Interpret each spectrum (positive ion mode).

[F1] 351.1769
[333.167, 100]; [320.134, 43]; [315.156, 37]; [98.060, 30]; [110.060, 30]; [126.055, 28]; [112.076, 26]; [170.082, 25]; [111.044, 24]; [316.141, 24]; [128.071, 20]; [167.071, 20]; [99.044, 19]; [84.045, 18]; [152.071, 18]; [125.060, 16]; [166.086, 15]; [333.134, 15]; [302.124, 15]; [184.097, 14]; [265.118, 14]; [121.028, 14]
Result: Ion formula probably C14H27N2O8+. RT 0.7 min.
Peak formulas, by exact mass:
m/z 333.167 C14H25N2O7+ loss of H2O
m/z 320.134 C13H22NO8+ loss of CH5N
m/z 315.156 C14H23N2O6+ loss of 2 H2O
m/z 302.124 C13H20NO7+ loss of CH7NO
m/z 265.118 C13H17N2O4+ loss of CH10O4
m/z 184.097 C9H14NO3+
m/z 170.082 C8H12NO3+
m/z 167.071 C9H11O3+
m/z 166.086 C9H12NO2+
m/z 152.071 C8H10NO2+
m/z 128.071 C6H10NO2+
m/z 126.055 C6H8NO2+
m/z 125.060 C7H9O2+
m/z 121.028 C7H5O2+
m/z 112.076 C6H10NO+
m/z 111.044 C6H7O2+
m/z 110.060 C6H8NO+
m/z 99.044 C5H7O2+
m/z 98.060 C5H8NO+
m/z 84.045 C4H6NO+

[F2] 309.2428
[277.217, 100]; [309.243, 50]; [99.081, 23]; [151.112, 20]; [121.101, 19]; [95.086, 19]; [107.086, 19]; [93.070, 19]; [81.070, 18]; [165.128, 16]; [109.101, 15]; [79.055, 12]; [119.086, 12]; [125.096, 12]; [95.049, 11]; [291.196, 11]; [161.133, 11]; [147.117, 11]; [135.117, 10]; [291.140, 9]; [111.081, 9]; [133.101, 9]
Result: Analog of FA 18:3;O; mass difference +14.0157, +CH2. So [M+H]+ of C19H32O3. Treat the relationship as a lead only. RT 9.6 min.
Peak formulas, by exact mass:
m/z 309.243 precursor
m/z 277.217 C18H29O2+ loss of CH4O
m/z 165.128 C11H17O+
m/z 161.133 C12H17+
m/z 151.112 C10H15O+
m/z 147.117 C11H15+
m/z 135.117 C10H15+
m/z 133.101 C10H13+
m/z 125.096 C8H13O+
m/z 121.101 C9H13+
m/z 119.086 C9H11+
m/z 111.081 C7H11O+
m/z 109.101 C8H13+
m/z 107.086 C8H11+
m/z 99.081 C6H11O+
m/z 95.086 C7H11+
m/z 95.049 C6H7O+
m/z 93.070 C7H9+
m/z 81.070 C6H9+
m/z 79.055 C6H7+

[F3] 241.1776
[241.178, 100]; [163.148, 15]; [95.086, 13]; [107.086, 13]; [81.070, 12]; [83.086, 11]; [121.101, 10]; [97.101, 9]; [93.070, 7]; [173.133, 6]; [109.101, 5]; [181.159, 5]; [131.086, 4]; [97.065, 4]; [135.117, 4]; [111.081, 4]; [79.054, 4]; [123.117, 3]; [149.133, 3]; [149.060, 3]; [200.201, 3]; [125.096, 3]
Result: Ion C12H26NaO3+, likely [M+Na]+ of C12H26O3; structure open. Class: Organooxygen compounds. This ion alone may not settle the call. RT 9.9 min.
Peak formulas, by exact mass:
m/z 241.178 precursor
m/z 181.159 C12H21O+ loss of H5NaO2
m/z 163.148 C12H19+ loss of H7NaO3
m/z 149.133 C11H17+ loss of CH9NaO3
m/z 135.117 C10H15+
m/z 125.096 C8H13O+
m/z 123.117 C9H15+
m/z 121.101 C9H13+
m/z 111.081 C7H11O+
m/z 109.101 C8H13+
m/z 107.086 C8H11+
m/z 97.101 C7H13+
m/z 97.065 C6H9O+
m/z 95.086 C7H11+
m/z 93.070 C7H9+
m/z 83.086 C6H11+
m/z 81.070 C6H9+
m/z 79.054 C6H7+

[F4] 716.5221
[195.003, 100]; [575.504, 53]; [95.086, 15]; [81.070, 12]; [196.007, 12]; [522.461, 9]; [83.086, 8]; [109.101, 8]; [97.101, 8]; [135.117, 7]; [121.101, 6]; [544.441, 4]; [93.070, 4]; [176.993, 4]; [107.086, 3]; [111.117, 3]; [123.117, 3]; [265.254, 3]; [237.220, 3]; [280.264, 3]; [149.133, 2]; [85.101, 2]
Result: phosphatidylethanolamine; PE 34:2; C39H74NO8P; [M+H]+. RT 10.8 min.
Peak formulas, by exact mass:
m/z 575.504 C37H67O4+
m/z 135.117 C10H15+
m/z 121.101 C9H13+
m/z 109.101 C8H13+
m/z 97.101 C7H13+
m/z 95.086 C7H11+
m/z 93.070 C7H9+
m/z 83.086 C6H11+
m/z 81.070 C6H9+

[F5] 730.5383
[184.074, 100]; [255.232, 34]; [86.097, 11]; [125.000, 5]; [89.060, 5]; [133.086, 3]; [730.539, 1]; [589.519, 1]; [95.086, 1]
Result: PC 32:2, C40H76NO8P, [M+H]+; phosphatidylcholine by its class-specific fragments. RT 11.0 min.
Peak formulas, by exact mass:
m/z 730.539 precursor
m/z 255.232 C16H31O2+
m/z 184.074 C5H15NO4P+
m/z 125.000 C2H6O4P+
m/z 86.097 C5H12N+

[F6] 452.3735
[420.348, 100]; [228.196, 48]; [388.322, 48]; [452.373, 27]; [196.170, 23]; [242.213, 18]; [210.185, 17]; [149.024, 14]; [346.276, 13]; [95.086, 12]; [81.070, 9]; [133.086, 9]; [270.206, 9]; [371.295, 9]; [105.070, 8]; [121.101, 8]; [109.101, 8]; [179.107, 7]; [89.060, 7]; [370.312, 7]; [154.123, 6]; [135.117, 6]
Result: Ion formula C27H50NO4+; adduct and structure open. RT 11.2 min.
Peak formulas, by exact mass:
m/z 452.373 precursor
m/z 420.348 C26H46NO3+ loss of CH4O
m/z 388.322 C25H42NO2+ loss of C2H8O2
m/z 371.295 C25H39O2+ loss of C2H11NO2
m/z 270.206 C15H28NO3+
m/z 242.213 C14H28NO2+
m/z 228.196 C13H26NO2+
m/z 210.185 C13H24NO+
m/z 196.170 C12H22NO+
m/z 179.107 C11H15O2+
m/z 154.123 C9H16NO+
m/z 149.024 C8H5O3+
m/z 135.117 C10H15+
m/z 121.101 C9H13+
m/z 109.101 C8H13+
m/z 105.070 C8H9+
m/z 95.086 C7H11+
m/z 81.070 C6H9+

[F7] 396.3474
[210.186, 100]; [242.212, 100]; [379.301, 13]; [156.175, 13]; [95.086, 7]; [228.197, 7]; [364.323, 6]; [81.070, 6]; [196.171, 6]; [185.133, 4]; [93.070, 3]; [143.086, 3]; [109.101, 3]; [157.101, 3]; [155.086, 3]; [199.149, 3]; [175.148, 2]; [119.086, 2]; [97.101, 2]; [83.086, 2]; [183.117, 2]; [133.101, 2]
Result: Ion formula C24H46NO3+; adduct and structure open. RT 11.4 min.
Peak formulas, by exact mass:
m/z 242.212 C14H28NO2+
m/z 228.197 C13H26NO2+
m/z 210.186 C13H24NO+
m/z 196.171 C12H22NO+
m/z 156.175 C10H22N+
m/z 95.086 C7H11+
m/z 81.070 C6H9+

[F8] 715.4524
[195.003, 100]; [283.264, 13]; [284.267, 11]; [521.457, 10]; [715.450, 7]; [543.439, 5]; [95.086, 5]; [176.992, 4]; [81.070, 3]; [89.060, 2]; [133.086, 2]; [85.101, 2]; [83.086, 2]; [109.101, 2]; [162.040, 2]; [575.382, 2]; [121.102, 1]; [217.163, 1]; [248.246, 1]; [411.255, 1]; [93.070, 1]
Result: Ion formula probably C36H69NaO10P+. RT 11.4 min.
Peak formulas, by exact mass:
m/z 715.450 precursor
m/z 543.439 C33H60NaO4+
m/z 521.457 C33H61O4+
m/z 283.264 C18H35O2+
m/z 195.003 C3H9NaO6P+
m/z 176.992 C3H7NaO5P+
m/z 95.086 C7H11+

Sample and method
Source given for the study: environmental samples
Instrument: Q Exactive
Method: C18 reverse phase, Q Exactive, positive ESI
Extract: solid phase extraction (PPL), methanol
Material: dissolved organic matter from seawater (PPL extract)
Data set: Lab ETNP 2017 and 2018
Repository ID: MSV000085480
